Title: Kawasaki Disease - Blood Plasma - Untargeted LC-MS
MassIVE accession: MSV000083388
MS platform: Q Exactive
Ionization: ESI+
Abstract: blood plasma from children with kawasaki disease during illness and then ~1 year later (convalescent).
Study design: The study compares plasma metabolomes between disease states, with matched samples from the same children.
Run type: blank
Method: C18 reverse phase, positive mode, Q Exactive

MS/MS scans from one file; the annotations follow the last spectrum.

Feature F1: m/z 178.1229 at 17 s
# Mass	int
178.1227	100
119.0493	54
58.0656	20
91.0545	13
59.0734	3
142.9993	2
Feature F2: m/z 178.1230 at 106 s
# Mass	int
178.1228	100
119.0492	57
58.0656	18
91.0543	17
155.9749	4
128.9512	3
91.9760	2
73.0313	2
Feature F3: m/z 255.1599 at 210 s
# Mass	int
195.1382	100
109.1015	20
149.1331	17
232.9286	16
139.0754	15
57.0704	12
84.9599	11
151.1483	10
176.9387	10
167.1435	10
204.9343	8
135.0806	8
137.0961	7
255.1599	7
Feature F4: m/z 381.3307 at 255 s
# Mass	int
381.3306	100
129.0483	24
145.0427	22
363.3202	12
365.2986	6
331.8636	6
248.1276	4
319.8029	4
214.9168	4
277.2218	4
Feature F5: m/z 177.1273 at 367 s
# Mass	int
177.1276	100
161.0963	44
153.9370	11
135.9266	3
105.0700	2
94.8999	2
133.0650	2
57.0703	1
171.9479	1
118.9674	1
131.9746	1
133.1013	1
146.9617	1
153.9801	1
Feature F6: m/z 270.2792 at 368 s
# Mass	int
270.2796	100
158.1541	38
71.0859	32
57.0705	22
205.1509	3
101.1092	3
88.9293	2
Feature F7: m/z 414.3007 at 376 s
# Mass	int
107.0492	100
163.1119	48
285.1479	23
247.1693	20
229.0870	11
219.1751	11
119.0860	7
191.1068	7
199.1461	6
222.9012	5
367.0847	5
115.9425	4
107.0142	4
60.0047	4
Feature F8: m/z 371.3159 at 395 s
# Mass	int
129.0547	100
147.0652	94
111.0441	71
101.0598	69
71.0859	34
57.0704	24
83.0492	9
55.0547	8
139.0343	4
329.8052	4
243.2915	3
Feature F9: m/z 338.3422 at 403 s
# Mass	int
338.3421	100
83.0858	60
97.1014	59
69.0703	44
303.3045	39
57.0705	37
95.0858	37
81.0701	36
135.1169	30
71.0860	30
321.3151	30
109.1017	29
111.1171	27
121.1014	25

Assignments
F1 (178.1229): Ion formula C11H16NO+; adduct and structure open. Likely class: Benzene and substituted derivatives. Confidence 1.00.
Structure candidates for C11H16NO [M]+, most likely first: (3-formylphenyl)methyl-trimethylazanium, C[N+](C)(C)Cc1cccc(C=O)c1: 0.18; (2-formylphenyl)methyl-trimethylazanium, C[N+](C)(C)Cc1ccccc1C=O: 0.18; trimethyl(phenacyl)azanium, C[N+](C)(C)CC(=O)c1ccccc1: 0.16; (4-formylphenyl)methyl-trimethylazanium, C[N+](C)(C)Cc1ccc(C=O)cc1: 0.04; not listed: 0.44
Annotated peaks: 178.1227: C11H16NO+ precursor; 119.0493: C8H7O+ (loss of C3H9N); 91.0545: C7H7+ (loss of C4H9NO); 58.0656: C3H8N+ (loss of C8H8O)
F2 (178.1230): Ion formula C11H16NO+; adduct and structure open.
Structure candidates for C11H16NO [M]+, most likely first: (3-formylphenyl)methyl-trimethylazanium, C[N+](C)(C)Cc1cccc(C=O)c1: 0.20; (2-formylphenyl)methyl-trimethylazanium, C[N+](C)(C)Cc1ccccc1C=O: 0.20; trimethyl(phenacyl)azanium, C[N+](C)(C)CC(=O)c1ccccc1: 0.16; (4-formylphenyl)methyl-trimethylazanium, C[N+](C)(C)Cc1ccc(C=O)cc1: 0.04; not listed: 0.40
Annotated peaks: 178.1228: C11H16NO+ precursor; 119.0492: C8H7O+ (loss of C3H9N); 91.0543: C7H7+ (loss of C4H9NO); 58.0656: C3H8N+ (loss of C8H8O)
F3 (255.1599): Likely formula C14H22O4 ([M+H]+, ion C14H23O4+). Confidence 0.90.
Annotated peaks: 255.1599: C14H23O4+ precursor; 195.1382: C12H19O2+ (loss of C2H4O2); 167.1435: C11H19O+ (loss of C3H4O3); 151.1483: C11H19+ (loss of C3H4O4); 149.1331: C11H17+ (loss of C3H6O4); 139.0754: C8H11O2+ (loss of C6H12O2); 137.0961: C9H13O+ (loss of C5H10O3); 135.0806: C9H11O+ (loss of C5H12O3); 109.1015: C8H13+ (loss of C6H10O4); 57.0704: C4H9+ (loss of C10H14O4)
F4 (381.3307): Unassigned.
F5 (177.1273): Ion formula C12H17O+; adduct and structure open. Possibly formed in the source.
Annotated peaks: 177.1276: C12H17O+ precursor; 161.0963: C11H13O+ (loss of CH4); 133.0650: C9H9O+ (loss of C3H8); 105.0700: C8H9+ (loss of C4H8O)
F6 (270.2792): Likely formula C17H35NO ([M+H]+, ion C17H36NO+).
Structure candidates for C17H35NO [M+H]+, most likely first: N,N-bis(2-ethylhexyl)formamide, CCCCC(CC)CN(C=O)CC(CC)CCCC: 0.28; N,N-dioctylformamide, CCCCCCCCN(C=O)CCCCCCCC: 0.06; N-octylnonanamide, CCCCCCCCNC(=O)CCCCCCCC: 0.04; not listed: 0.62
Annotated peaks: 270.2796: C17H36NO+ precursor; 158.1541: C9H20NO+ (loss of C8H16); 71.0859: C5H11+ (loss of C12H25NO); 57.0705: C4H9+
F7 (414.3007): Likely formula C26H36O3 ([M+NH4]+, ion C26H40NO3+).
Annotated peaks: 285.1479: C18H21O3+ (loss of C8H19N); 247.1693: C16H23O2+ (loss of C10H17NO); 229.0870: C14H13O3+ (loss of C12H27N); 219.1751: C15H23O+ (loss of C11H17NO2); 191.1068: C12H15O2+; 163.1119: C11H15O+; 119.0860: C9H11+; 107.0492: C7H7O+
F8 (371.3159): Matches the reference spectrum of Di(2-ethylhexyl) adipate. Formula C22H42O4, ion [M+H]+, structure C(C)C(CCCC)COC(=O)CCCCC(=O)OCC(CC)CCCC. (Lipids and lipid-like molecules > Fatty Acyls).
Annotated peaks: 147.0652: C6H11O4+; 129.0547: C6H9O3+; 111.0441: C6H7O2+; 101.0598: C5H9O2+; 83.0492: C5H7O+; 71.0859: C5H11+; 57.0704: C4H9+; 55.0547: C4H7+
F9 (338.3422): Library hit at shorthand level: FA 22:1 amide | C22H43NO | [M+H]+. (fatty acid amide).
Annotated peaks: 338.3421: C22H44NO+ precursor; 321.3151: C22H41O+ (loss of NH3); 303.3045: C22H39+ (loss of H2O + NH3); 135.1169: C10H15+; 121.1014: C9H13+; 111.1171: C8H15+; 109.1017: C8H13+; 97.1014: C7H13+; 95.0858: C7H11+; 83.0858: C6H11+; 81.0701: C6H9+; 71.0860: C5H11+; 69.0703: C5H9+; 57.0705: C4H9+
